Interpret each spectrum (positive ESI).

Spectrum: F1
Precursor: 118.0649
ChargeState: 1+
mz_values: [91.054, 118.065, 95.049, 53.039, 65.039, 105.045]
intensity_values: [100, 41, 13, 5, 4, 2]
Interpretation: Composition C8H8N+; not identified further. (p = 1.00). Eluted at 2.1 min.
Peak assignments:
  118.065 = precursor
  91.054 = C7H7+ loss of HCN
  65.039 = C5H5+ loss of C3H3N
  53.039 = C4H5+ loss of C4H3N

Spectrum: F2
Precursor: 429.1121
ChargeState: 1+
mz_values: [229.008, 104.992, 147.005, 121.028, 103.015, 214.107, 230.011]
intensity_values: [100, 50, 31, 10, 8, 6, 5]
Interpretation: No confident match or formula. Eluted at 2.4 min.

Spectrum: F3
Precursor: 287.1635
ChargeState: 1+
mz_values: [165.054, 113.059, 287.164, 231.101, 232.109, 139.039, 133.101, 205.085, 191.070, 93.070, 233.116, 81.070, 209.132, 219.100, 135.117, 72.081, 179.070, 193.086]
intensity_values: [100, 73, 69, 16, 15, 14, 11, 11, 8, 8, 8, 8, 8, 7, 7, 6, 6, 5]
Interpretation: Composition C18H23O3+; not identified further. (p = 0.99). Eluted at 2.3 min.
Peak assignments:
  287.164 = precursor
  233.116 = C14H17O3+ loss of C4H6
  232.109 = C14H16O3+•
  231.101 = C14H15O3+ loss of C4H8
  219.100 = C13H15O3+ loss of C5H8
  209.132 = C16H17+ loss of C2H6O3
  205.085 = C12H13O3+ loss of C6H10
  193.086 = C11H13O3+ loss of C7H10
  191.070 = C11H11O3+ loss of C7H12
  179.070 = C10H11O3+
  165.054 = C9H9O3+
  139.039 = C7H7O3+
  135.117 = C10H15+
  133.101 = C10H13+
  113.059 = C6H9O2+
  93.070 = C7H9+
  81.070 = C6H9+

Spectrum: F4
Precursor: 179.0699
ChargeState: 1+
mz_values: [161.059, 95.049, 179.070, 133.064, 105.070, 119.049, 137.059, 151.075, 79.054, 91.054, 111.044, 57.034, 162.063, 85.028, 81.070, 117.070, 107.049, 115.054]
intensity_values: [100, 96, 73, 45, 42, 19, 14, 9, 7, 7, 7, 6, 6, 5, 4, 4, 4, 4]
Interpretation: Composition C10H11O3+; not identified further. (p = 1.00). Eluted at 2.3 min.
Peak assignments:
  179.070 = precursor
  161.059 = C10H9O2+ loss of H2O
  151.075 = C9H11O2+ loss of CO
  137.059 = C8H9O2+ loss of C2H2O
  133.064 = C9H9O+ loss of CH2O2
  119.049 = C8H7O+ loss of C2H4O2
  117.070 = C9H9+ loss of CH2O3
  111.044 = C6H7O2+ loss of C4H4O
  105.070 = C8H9+ loss of C2H2O3
  95.049 = C6H7O+ loss of C4H4O2
  91.054 = C7H7+ loss of C3H4O3
  85.028 = C4H5O2+ loss of C6H6O
  81.070 = C6H9+ loss of C4H2O3
  79.054 = C6H7+
  57.034 = C3H5O+

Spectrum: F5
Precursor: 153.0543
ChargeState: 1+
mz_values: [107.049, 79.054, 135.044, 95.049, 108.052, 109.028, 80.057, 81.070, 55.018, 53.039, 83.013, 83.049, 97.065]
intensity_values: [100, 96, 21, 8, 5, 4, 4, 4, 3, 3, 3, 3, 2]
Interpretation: Likely formula C8H8O3 ([M+H]+, ion C8H9O3+). (p = 0.95). Eluted at 2.1 min.
Candidates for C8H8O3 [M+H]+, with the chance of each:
  6,8a-dihydro-4aH-pyrano[3,2-b]pyran-2-one, O=C1C=CC2OCC=CC2O1, p=0.06
  CC1OC1C=C1C=CC(=O)O1 (in silico), p=0.06
  5-[(E)-4-hydroxybut-2-enylidene]furan-2-one, O=C1C=CC(=CC=CCO)O1, p=0.03
  something else, p=0.85
Peak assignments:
  135.044 = C8H7O2+ loss of H2O
  109.028 = C6H5O2+ loss of C2H4O
  107.049 = C7H7O+ loss of CH2O2
  95.049 = C6H7O+ loss of C2H2O2
  79.054 = C6H7+ loss of C2H2O3

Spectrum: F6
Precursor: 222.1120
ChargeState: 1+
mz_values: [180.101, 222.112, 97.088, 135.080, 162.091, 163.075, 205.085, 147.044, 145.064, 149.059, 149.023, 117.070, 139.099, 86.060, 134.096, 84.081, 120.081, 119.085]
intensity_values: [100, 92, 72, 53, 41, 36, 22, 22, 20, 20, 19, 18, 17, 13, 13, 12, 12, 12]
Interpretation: Composition C12H16NO3+; not identified further. (p = 1.00). Eluted at 2.1 min.
Peak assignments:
  222.112 = precursor
  205.085 = C12H13O3+ loss of NH3
  180.101 = C10H14NO2+ loss of C2H2O
  163.075 = C10H11O2+ loss of C2H5NO
  162.091 = C10H12NO+ loss of C2H4O2
  149.059 = C9H9O2+ loss of C3H7NO
  149.023 = C8H5O3+ loss of C4H11N
  147.044 = C9H7O2+ loss of C3H9NO
  145.064 = C10H9O+ loss of C2H7NO2
  135.080 = C9H11O+ loss of C3H5NO2
  134.096 = C9H12N+ loss of C3H4O3
  120.081 = C8H10N+
  119.085 = C9H11+
  117.070 = C9H9+
  86.060 = C4H8NO+
  84.081 = C5H10N+

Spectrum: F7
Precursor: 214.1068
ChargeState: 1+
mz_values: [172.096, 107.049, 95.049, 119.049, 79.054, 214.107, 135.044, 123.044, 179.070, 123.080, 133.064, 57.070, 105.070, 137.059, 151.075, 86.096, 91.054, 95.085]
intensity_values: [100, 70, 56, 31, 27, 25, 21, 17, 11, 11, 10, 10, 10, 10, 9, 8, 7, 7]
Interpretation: Composition C10H16NO4+; not identified further. (p = 1.00). Eluted at 2.2 min.
Peak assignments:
  214.107 = precursor
  179.070 = C10H11O3+ loss of H2O + NH3
  172.096 = C8H14NO3+ loss of C2H2O
  151.075 = C9H11O2+ loss of CH5NO2
  137.059 = C8H9O2+ loss of C2H7NO2
  135.044 = C8H7O2+ loss of C2H9NO2
  133.064 = C9H9O+ loss of CH7NO3
  123.080 = C8H11O+ loss of C2H5NO3
  123.044 = C7H7O2+ loss of C3H9NO2
  119.049 = C8H7O+ loss of C2H9NO3
  107.049 = C7H7O+
  105.070 = C8H9+
  95.085 = C7H11+
  95.049 = C6H7O+
  91.054 = C7H7+
  79.054 = C6H7+
  57.070 = C4H9+

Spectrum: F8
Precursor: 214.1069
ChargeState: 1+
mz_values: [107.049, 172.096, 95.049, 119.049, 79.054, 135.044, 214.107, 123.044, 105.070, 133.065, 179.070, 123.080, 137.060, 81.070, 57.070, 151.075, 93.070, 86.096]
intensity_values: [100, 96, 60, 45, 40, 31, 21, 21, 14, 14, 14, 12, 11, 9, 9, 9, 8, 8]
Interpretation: Composition C10H16NO4+; not identified further. (p = 1.00). Eluted at 2.1 min.
Peak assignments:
  214.107 = precursor
  179.070 = C10H11O3+ loss of H2O + NH3
  172.096 = C8H14NO3+ loss of C2H2O
  151.075 = C9H11O2+ loss of CH5NO2
  137.060 = C8H9O2+ loss of C2H7NO2
  135.044 = C8H7O2+ loss of C2H9NO2
  133.065 = C9H9O+ loss of CH7NO3
  123.080 = C8H11O+ loss of C2H5NO3
  123.044 = C7H7O2+ loss of C3H9NO2
  119.049 = C8H7O+ loss of C2H9NO3
  107.049 = C7H7O+
  105.070 = C8H9+
  95.049 = C6H7O+
  93.070 = C7H9+
  81.070 = C6H9+
  79.054 = C6H7+
  57.070 = C4H9+

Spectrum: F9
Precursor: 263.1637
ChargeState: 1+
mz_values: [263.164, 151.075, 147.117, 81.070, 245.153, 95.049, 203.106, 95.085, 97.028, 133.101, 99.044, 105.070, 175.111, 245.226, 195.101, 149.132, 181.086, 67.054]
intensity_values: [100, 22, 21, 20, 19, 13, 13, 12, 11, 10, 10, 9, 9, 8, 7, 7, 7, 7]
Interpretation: Composition C16H23O3+; not identified further. (p = 1.00). Eluted at 2.1 min.
Candidates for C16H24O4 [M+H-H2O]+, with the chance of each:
  CC1CCCC=CC2CC(O)CC2C(O)C=CC(=O)O1, p=0.28
  something else, p=0.72
Peak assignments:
  263.164 = precursor
  245.153 = C16H21O2+ loss of H2O
  203.106 = C13H15O2+ loss of C3H8O
  195.101 = C11H15O3+ loss of C5H8
  181.086 = C10H13O3+ loss of C6H10
  175.111 = C12H15O+ loss of C4H8O2
  151.075 = C9H11O2+
  149.132 = C11H17+
  147.117 = C11H15+
  133.101 = C10H13+
  105.070 = C8H9+
  99.044 = C5H7O2+
  97.028 = C5H5O2+
  95.085 = C7H11+
  95.049 = C6H7O+
  81.070 = C6H9+
  67.054 = C5H7+

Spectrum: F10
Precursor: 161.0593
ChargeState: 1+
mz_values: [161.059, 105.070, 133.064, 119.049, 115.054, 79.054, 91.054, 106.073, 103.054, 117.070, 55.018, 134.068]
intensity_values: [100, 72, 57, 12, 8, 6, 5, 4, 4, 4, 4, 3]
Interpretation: Composition C10H9O2+; not identified further. (p = 1.00). Eluted at 2.3 min.
Peak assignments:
  161.059 = precursor
  133.064 = C9H9O+ loss of CO
  119.049 = C8H7O+ loss of C2H2O
  117.070 = C9H9+ loss of CO2
  115.054 = C9H7+ loss of CH2O2
  105.070 = C8H9+ loss of C2O2
  103.054 = C8H7+ loss of C2H2O2
  91.054 = C7H7+ loss of C3H2O2
  79.054 = C6H7+ loss of C4H2O2
  55.018 = C3H3O+

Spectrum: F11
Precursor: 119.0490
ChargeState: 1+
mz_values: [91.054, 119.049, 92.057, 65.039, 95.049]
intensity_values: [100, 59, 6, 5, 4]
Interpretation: Composition C8H7O+; not identified further. (p = 1.00). Eluted at 2.1 min.
Peak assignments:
  119.049 = precursor
  91.054 = C7H7+ loss of CO
  65.039 = C5H5+ loss of C3H2O

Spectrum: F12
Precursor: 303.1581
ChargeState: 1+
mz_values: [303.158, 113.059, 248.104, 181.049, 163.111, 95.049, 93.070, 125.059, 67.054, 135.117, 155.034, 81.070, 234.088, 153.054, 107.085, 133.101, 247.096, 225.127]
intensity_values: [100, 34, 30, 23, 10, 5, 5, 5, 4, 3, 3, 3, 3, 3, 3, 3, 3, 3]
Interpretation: Composition C18H23O4+; not identified further. (p = 0.98). Eluted at 2.2 min.
Peak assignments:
  303.158 = precursor
  248.104 = C14H16O4+•
  247.096 = C14H15O4+ loss of C4H8
  225.127 = C16H17O+ loss of C2H6O3
  181.049 = C9H9O4+
  163.111 = C11H15O+
  155.034 = C7H7O4+
  153.054 = C8H9O3+
  135.117 = C10H15+
  133.101 = C10H13+
  125.059 = C7H9O2+
  113.059 = C6H9O2+
  107.085 = C8H11+
  95.049 = C6H7O+
  93.070 = C7H9+
  81.070 = C6H9+
  67.054 = C5H7+

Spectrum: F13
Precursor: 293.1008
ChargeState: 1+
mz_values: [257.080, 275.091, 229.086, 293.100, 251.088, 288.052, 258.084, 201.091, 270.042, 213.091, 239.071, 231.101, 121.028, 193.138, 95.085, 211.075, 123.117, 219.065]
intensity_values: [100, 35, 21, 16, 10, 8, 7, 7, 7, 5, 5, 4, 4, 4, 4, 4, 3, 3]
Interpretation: Level 3: C15H16O6 | [M+H]+ | Altenuene or isomer | COc1cc(O)c2c(c1)C1=CC(O)C(O)CC1(C)OC2=O. (Organoheterocyclic compounds / Benzopyrans). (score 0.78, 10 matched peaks). Eluted at 2.4 min.
Peak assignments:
  293.100 = precursor
  275.091 = C15H15O5+ loss of H2O
  257.080 = C15H13O4+ loss of 2 H2O
  231.101 = C14H15O3+ loss of CH2O3
  229.086 = C14H13O3+ loss of CH2O2 + H2O
  213.091 = C14H13O2+ loss of CH4O4
  211.075 = C14H11O2+ loss of CH6O4
  201.091 = C13H13O2+ loss of C2H4O4

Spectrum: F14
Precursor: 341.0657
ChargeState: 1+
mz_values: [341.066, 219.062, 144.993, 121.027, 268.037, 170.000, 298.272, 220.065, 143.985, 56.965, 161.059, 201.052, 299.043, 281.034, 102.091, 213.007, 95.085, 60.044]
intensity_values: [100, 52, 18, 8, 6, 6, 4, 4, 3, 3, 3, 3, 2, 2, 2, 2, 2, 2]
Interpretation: Likely formula C13H18O7S ([M+Na]+, ion C13H18NaO7S+). (p = 0.93). Eluted at 2.1 min.
Peak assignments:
  341.066 = precursor
  268.037 = C10H13NaO5S+•
  219.062 = C10H12NaO4+
  201.052 = C10H10NaO3+
  161.059 = C10H9O2+
  144.993 = C3H6NaO3S+

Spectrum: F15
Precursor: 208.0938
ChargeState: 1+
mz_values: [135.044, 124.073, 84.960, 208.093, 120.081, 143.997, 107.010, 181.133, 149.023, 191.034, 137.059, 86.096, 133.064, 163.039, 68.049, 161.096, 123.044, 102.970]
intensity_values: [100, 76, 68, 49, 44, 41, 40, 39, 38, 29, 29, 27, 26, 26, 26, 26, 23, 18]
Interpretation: Composition C9H15NNaO3+; not identified further. Another ion of the same compound would help confirm this. (p = 0.97). Eluted at 2.3 min.
Peak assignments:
  208.093 = precursor
  137.059 = C8H9O2+ loss of CH6NNaO
  135.044 = C8H7O2+ loss of CH8NNaO
  133.064 = C9H9O+ loss of H6NNaO2
  124.073 = C5H11NNaO+ loss of C4H4O2
  123.044 = C7H7O2+ loss of C2H8NNaO
  120.081 = C8H10N+ loss of CH5NaO3
  107.010 = C4H4NaO2+
  86.096 = C5H12N+
  68.049 = C4H6N+

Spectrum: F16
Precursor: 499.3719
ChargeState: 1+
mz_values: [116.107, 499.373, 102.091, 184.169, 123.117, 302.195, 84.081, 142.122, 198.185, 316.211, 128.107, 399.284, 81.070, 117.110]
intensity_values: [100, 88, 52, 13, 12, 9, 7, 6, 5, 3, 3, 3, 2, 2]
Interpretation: Likely formula C27H50N2O6 ([M+H]+, ion C27H51N2O6+). (p = 0.97). Eluted at 2.3 min.
Peak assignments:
  499.373 = precursor
  302.195 = C15H28NO5+
  198.185 = C12H24NO+
  184.169 = C11H22NO+
  142.122 = C8H16NO+
  123.117 = C9H15+
  116.107 = C6H14NO+
  102.091 = C5H12NO+
  84.081 = C5H10N+

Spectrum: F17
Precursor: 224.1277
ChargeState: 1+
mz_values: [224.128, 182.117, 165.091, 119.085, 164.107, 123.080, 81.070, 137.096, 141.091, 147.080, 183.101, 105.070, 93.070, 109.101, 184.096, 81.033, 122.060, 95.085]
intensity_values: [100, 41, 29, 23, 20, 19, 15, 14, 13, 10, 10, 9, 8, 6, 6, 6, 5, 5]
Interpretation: Composition C12H18NO3+; not identified further. (p = 0.99). Eluted at 2.3 min.
Peak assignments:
  224.128 = precursor
  184.096 = C9H14NO3+ loss of C3H4
  183.101 = C10H15O3+ loss of C2H3N
  182.117 = C10H16NO2+ loss of C2H2O
  165.091 = C10H13O2+ loss of C2H5NO
  164.107 = C10H14NO+ loss of C2H4O2
  147.080 = C10H11O+ loss of C2H7NO2
  141.091 = C8H13O2+ loss of C4H5NO
  137.096 = C9H13O+ loss of C3H5NO2
  123.080 = C8H11O+
  122.060 = C7H8NO+
  119.085 = C9H11+
  109.101 = C8H13+
  105.070 = C8H9+
  95.085 = C7H11+
  93.070 = C7H9+
  81.070 = C6H9+
  81.033 = C5H5O+

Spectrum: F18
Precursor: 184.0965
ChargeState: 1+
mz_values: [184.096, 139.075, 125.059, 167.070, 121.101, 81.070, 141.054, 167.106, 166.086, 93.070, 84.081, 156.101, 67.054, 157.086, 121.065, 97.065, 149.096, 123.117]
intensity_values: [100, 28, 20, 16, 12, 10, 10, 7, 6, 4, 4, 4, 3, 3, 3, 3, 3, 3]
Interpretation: Composition C9H14NO3+; not identified further. (p = 1.00). Eluted at 2.2 min.
Peak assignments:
  184.096 = precursor
  167.070 = C9H11O3+ loss of NH3
  166.086 = C9H12NO2+ loss of H2O
  157.086 = C8H13O3+ loss of HCN
  156.101 = C8H14NO2+ loss of CO
  141.054 = C7H9O3+ loss of C2H5N
  139.075 = C8H11O2+ loss of CH3NO
  125.059 = C7H9O2+ loss of C2H5NO
  121.065 = C8H9O+ loss of CH5NO2
  97.065 = C6H9O+ loss of C3H5NO2
  93.070 = C7H9+ loss of C2H5NO3
  84.081 = C5H10N+
  81.070 = C6H9+
  67.054 = C5H7+

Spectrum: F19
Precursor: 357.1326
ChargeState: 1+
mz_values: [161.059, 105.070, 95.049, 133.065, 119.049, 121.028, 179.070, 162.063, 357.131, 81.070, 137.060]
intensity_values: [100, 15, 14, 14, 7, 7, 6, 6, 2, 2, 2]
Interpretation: Composition C20H21O6+; not identified further. (p = 1.00). Eluted at 2.1 min.
Peak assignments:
  357.131 = precursor
  179.070 = C10H11O3+
  161.059 = C10H9O2+
  133.065 = C9H9O+
  121.028 = C7H5O2+
  119.049 = C8H7O+
  105.070 = C8H9+
  95.049 = C6H7O+

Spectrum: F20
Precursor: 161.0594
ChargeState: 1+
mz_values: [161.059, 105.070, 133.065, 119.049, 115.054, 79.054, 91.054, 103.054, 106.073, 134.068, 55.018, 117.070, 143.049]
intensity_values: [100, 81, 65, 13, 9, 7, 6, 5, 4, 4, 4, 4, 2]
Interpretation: Composition C10H9O2+; not identified further. (p = 1.00). Eluted at 2.1 min.
Peak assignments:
  161.059 = precursor
  133.065 = C9H9O+ loss of CO
  119.049 = C8H7O+ loss of C2H2O
  117.070 = C9H9+ loss of CO2
  115.054 = C9H7+ loss of CH2O2
  105.070 = C8H9+ loss of C2O2
  103.054 = C8H7+ loss of C2H2O2
  91.054 = C7H7+ loss of C3H2O2
  79.054 = C6H7+ loss of C4H2O2
  55.018 = C3H3O+

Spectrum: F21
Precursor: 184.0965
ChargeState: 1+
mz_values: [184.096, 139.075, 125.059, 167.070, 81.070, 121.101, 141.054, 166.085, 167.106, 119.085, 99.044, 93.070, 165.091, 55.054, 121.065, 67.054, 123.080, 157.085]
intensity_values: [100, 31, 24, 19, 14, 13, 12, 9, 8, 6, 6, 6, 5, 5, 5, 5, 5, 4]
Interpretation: Likely formula C9H13NO3 ([M+H]+, ion C9H14NO3+). (p = 0.92). Eluted at 2.4 min.
Candidates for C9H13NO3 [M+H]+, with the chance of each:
  3-Aipta, CC(=O)C1=C(O)C(C(C)C)NC1=O, p=0.20
  something else, p=0.80
Peak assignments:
  184.096 = precursor
  167.070 = C9H11O3+ loss of NH3
  166.085 = C9H12NO2+ loss of H2O
  157.085 = C8H13O3+ loss of HCN
  141.054 = C7H9O3+ loss of C2H5N
  139.075 = C8H11O2+ loss of CH3NO
  125.059 = C7H9O2+ loss of C2H5NO
  123.080 = C8H11O+ loss of CH3NO2
  121.065 = C8H9O+ loss of CH5NO2
  99.044 = C5H7O2+ loss of C4H7NO
  93.070 = C7H9+ loss of C2H5NO3
  81.070 = C6H9+
  67.054 = C5H7+
  55.054 = C4H7+

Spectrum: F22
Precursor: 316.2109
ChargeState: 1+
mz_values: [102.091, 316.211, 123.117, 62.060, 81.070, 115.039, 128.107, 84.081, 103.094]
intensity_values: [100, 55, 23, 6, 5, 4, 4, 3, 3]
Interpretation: Likely formula C16H29NO5 ([M+H]+, ion C16H30NO5+). (p = 0.92). Eluted at 2.1 min.
Candidates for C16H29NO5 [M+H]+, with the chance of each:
  COC(=O)CCC(=O)OCCN1C(C)(C)CC(O)CC1(C)C, p=0.11
  CC1(C)CC(OC(=O)CCCC(=O)O)CC(C)(C)N1CCO (in silico), p=0.03
  COC(=O)CCC(=O)OC1CC(C)(C)N(CCO)C(C)(C)C1 (in silico), p=0.03
  something else, p=0.83
Peak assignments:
  316.211 = precursor
  123.117 = C9H15+
  115.039 = C5H7O3+
  102.091 = C5H12NO+
  81.070 = C6H9+
  62.060 = C2H8NO+

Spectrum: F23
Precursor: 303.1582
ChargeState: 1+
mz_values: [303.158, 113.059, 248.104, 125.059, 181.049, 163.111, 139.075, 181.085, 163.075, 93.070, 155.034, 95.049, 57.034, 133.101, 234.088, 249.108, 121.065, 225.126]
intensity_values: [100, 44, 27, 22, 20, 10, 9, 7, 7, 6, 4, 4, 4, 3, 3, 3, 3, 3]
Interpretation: Composition C18H23O4+; not identified further. (p = 0.98). Eluted at 2.4 min.
Peak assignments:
  303.158 = precursor
  248.104 = C14H16O4+•
  225.126 = C16H17O+ loss of C2H6O3
  181.085 = C10H13O3+
  181.049 = C9H9O4+
  163.111 = C11H15O+
  163.075 = C10H11O2+
  155.034 = C7H7O4+
  139.075 = C8H11O2+
  133.101 = C10H13+
  125.059 = C7H9O2+
  121.065 = C8H9O+
  113.059 = C6H9O2+
  95.049 = C6H7O+
  93.070 = C7H9+
  57.034 = C3H5O+

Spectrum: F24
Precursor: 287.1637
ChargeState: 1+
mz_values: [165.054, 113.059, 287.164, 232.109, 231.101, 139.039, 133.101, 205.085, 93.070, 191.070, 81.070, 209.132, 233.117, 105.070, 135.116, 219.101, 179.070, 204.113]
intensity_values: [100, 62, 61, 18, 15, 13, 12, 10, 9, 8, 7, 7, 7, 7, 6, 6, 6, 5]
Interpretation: Composition C18H23O3+; not identified further. (p = 0.99). Eluted at 2.1 min.
Peak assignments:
  287.164 = precursor
  233.117 = C14H17O3+ loss of C4H6
  232.109 = C14H16O3+•
  231.101 = C14H15O3+ loss of C4H8
  219.101 = C13H15O3+ loss of C5H8
  209.132 = C16H17+ loss of C2H6O3
  205.085 = C12H13O3+ loss of C6H10
  191.070 = C11H11O3+ loss of C7H12
  179.070 = C10H11O3+
  165.054 = C9H9O3+
  139.039 = C7H7O3+
  135.116 = C10H15+
  133.101 = C10H13+
  113.059 = C6H9O2+
  105.070 = C8H9+
  93.070 = C7H9+
  81.070 = C6H9+

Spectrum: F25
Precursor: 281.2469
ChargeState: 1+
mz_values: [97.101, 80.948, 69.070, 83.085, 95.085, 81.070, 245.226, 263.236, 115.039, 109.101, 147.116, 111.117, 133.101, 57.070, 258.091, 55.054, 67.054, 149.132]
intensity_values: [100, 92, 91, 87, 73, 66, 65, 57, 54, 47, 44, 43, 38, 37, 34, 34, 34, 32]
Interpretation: Composition C18H33O2+; not identified further. Class: Fatty Acyls. (p = 1.00). Eluted at 2.4 min.
Peak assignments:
  263.236 = C18H31O+ loss of H2O
  245.226 = C18H29+ loss of 2 H2O
  149.132 = C11H17+
  147.116 = C11H15+
  133.101 = C10H13+
  111.117 = C8H15+
  109.101 = C8H13+
  97.101 = C7H13+
  95.085 = C7H11+
  83.085 = C6H11+
  81.070 = C6H9+
  69.070 = C5H9+
  67.054 = C5H7+
  57.070 = C4H9+
  55.054 = C4H7+

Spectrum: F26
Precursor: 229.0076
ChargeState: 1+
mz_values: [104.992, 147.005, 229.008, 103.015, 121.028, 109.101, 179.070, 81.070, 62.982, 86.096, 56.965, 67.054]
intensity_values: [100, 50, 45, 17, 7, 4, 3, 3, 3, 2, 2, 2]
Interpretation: No confident match or formula. Eluted at 2.3 min.

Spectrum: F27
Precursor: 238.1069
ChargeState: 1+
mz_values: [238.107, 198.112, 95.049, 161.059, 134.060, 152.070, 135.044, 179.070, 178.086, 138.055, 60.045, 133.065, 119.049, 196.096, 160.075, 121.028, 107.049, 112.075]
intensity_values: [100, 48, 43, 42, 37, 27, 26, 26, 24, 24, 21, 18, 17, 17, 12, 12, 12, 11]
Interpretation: Composition C12H16NO4+; not identified further. (p = 0.99). Eluted at 2.3 min.
Peak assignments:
  238.107 = precursor
  196.096 = C10H14NO3+ loss of C2H2O
  179.070 = C10H11O3+ loss of C2H5NO
  178.086 = C10H12NO2+ loss of C2H4O2
  161.059 = C10H9O2+ loss of C2H7NO2
  160.075 = C10H10NO+ loss of C2H6O3
  152.070 = C8H10NO2+ loss of C4H6O2
  138.055 = C7H8NO2+
  135.044 = C8H7O2+
  134.060 = C8H8NO+
  133.065 = C9H9O+
  121.028 = C7H5O2+
  119.049 = C8H7O+
  112.075 = C6H10NO+
  107.049 = C7H7O+
  95.049 = C6H7O+
  60.045 = C2H6NO+

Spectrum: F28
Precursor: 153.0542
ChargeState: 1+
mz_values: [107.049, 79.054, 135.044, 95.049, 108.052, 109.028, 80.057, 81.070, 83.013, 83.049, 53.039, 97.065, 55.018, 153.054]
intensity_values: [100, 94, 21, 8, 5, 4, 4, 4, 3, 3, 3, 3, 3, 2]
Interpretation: Likely formula C8H8O3 ([M+H]+, ion C8H9O3+). (p = 0.95). Eluted at 2.2 min.
Candidates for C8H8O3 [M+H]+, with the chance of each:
  6,8a-dihydro-4aH-pyrano[3,2-b]pyran-2-one, O=C1C=CC2OCC=CC2O1, p=0.06
  CC1OC1C=C1C=CC(=O)O1 (in silico), p=0.06
  5-[(E)-4-hydroxybut-2-enylidene]furan-2-one, O=C1C=CC(=CC=CCO)O1, p=0.03
  something else, p=0.85
Peak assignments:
  153.054 = precursor
  135.044 = C8H7O2+ loss of H2O
  109.028 = C6H5O2+ loss of C2H4O
  107.049 = C7H7O+ loss of CH2O2
  95.049 = C6H7O+ loss of C2H2O2
  79.054 = C6H7+ loss of C2H2O3

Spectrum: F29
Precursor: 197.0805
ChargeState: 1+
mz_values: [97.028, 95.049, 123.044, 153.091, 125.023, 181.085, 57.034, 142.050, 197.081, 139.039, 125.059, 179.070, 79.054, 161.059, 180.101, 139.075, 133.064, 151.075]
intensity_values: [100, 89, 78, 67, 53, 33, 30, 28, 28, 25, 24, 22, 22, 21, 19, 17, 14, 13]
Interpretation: Composition C10H13O4+; not identified further. (p = 1.00). Eluted at 2.4 min.
Peak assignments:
  197.081 = precursor
  179.070 = C10H11O3+ loss of H2O
  161.059 = C10H9O2+ loss of 2 H2O
  153.091 = C9H13O2+ loss of CO2
  151.075 = C9H11O2+ loss of CH2O2
  139.075 = C8H11O2+ loss of C2H2O2
  139.039 = C7H7O3+ loss of C3H6O
  133.064 = C9H9O+ loss of CH2O2 + H2O
  125.059 = C7H9O2+ loss of C3H4O2
  125.023 = C6H5O3+ loss of C4H8O
  123.044 = C7H7O2+ loss of C3H6O2
  97.028 = C5H5O2+
  95.049 = C6H7O+
  79.054 = C6H7+
  57.034 = C3H5O+

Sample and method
Organism: Alternaria
Acquired on: Q Exactive
Preparation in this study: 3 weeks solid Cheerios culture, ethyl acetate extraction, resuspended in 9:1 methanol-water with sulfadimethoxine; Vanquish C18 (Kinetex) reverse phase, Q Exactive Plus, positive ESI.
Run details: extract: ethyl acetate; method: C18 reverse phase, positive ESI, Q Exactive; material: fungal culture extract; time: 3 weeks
Project: Chemical and Genetic Fungal Diversity
Keywords: LCMS, ALTERNARIA
